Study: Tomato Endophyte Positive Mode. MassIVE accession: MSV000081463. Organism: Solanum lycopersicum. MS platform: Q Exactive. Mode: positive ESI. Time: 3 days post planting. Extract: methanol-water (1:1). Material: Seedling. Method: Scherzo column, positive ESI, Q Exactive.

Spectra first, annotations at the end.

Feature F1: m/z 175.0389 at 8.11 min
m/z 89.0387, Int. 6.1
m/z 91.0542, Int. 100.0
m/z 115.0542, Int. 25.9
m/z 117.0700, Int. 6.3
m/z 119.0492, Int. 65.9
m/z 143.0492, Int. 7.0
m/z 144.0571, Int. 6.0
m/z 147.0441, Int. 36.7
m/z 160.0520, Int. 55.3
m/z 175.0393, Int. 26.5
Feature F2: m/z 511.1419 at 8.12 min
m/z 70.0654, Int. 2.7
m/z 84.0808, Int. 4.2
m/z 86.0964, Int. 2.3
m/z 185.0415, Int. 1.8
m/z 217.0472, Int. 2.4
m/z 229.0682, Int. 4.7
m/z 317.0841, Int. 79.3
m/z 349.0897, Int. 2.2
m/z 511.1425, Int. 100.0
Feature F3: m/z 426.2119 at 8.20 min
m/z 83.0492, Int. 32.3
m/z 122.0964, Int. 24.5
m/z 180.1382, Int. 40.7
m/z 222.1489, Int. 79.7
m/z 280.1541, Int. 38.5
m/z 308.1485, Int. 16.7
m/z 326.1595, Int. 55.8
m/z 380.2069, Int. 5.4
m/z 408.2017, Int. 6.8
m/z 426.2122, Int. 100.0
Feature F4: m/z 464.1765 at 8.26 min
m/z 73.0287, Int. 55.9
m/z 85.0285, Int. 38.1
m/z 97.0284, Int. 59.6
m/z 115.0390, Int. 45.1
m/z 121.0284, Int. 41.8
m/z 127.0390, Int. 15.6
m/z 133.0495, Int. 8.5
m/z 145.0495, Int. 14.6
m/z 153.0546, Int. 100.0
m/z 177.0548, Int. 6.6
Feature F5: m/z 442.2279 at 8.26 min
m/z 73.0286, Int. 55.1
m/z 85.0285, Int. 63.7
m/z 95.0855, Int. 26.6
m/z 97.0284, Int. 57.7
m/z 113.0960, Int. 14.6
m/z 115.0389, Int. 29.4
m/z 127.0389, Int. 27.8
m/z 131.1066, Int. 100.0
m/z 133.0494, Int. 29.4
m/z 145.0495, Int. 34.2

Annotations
F1 (175.0389): The ion is C10H7O3+. May be an in-source fragment. Estimated probability 0.99.
Annotated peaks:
- m/z 89.0387 C7H5+
- m/z 91.0542 C7H7+
- m/z 119.0492 C8H7O+
- m/z 147.0441 C9H7O2+
- m/z 175.0393 C10H7O3+ precursor
F2 (511.1419): C21H28NaO13+; most likely C21H28O13 as [M+Na]+. No structure assigned.
Annotated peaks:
- m/z 229.0682 C8H14NaO6+
- m/z 317.0841 C11H18NaO9+
- m/z 511.1425 C21H28NaO13+ precursor
F3 (426.2119): C21H32NO8+; most likely C21H31NO8 as [M+H]+. No structure assigned.
Annotated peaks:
- m/z 83.0492 C5H7O+
- m/z 122.0964 C8H12N+
- m/z 180.1382 C11H18NO+
- m/z 222.1489 C13H20NO2+
- m/z 280.1541 C15H22NO4+
- m/z 308.1485 C16H22NO5+
- m/z 326.1595 C16H24NO6+
- m/z 380.2069 C20H30NO6+
- m/z 408.2017 C21H30NO7+
- m/z 426.2122 C21H32NO8+ precursor
F4 (464.1765): [M+NH4]+ of Gaultherin (C19H26O12); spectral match. COC(=O)c1ccccc1OC1OC(COC2OCC(O)C(O)C2O)C(O)C(O)C1O Stereochemistry is not determined. Class: Organic oxygen compounds > Organooxygen compounds.
Annotated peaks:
- m/z 73.0287 C3H5O2+
- m/z 85.0285 C4H5O2+
- m/z 97.0284 C5H5O2+
- m/z 115.0390 C5H7O3+
- m/z 121.0284 C7H5O2+
- m/z 127.0390 C6H7O3+
- m/z 133.0495 C5H9O4+
- m/z 145.0495 C6H9O4+
- m/z 153.0546 C8H9O3+
F5 (442.2279): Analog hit: 3-Hexenylvicianoside | CCC=CCCOC1OC(COC2OCC(O)C(O)C2O)C(O)C(O)C1O | [M+NH4]+ | delta +30.0106 | +CH2O. That gives C18H32O11 ([M+NH4]+). Treat the relationship as a lead only.
Annotated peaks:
- m/z 73.0286 C3H5O2+
- m/z 85.0285 C4H5O2+
- m/z 97.0284 C5H5O2+
- m/z 113.0960 C7H13O+
- m/z 115.0389 C5H7O3+
- m/z 127.0389 C6H7O3+
- m/z 131.1066 C7H15O2+
- m/z 133.0494 C5H9O4+
- m/z 145.0495 C6H9O4+
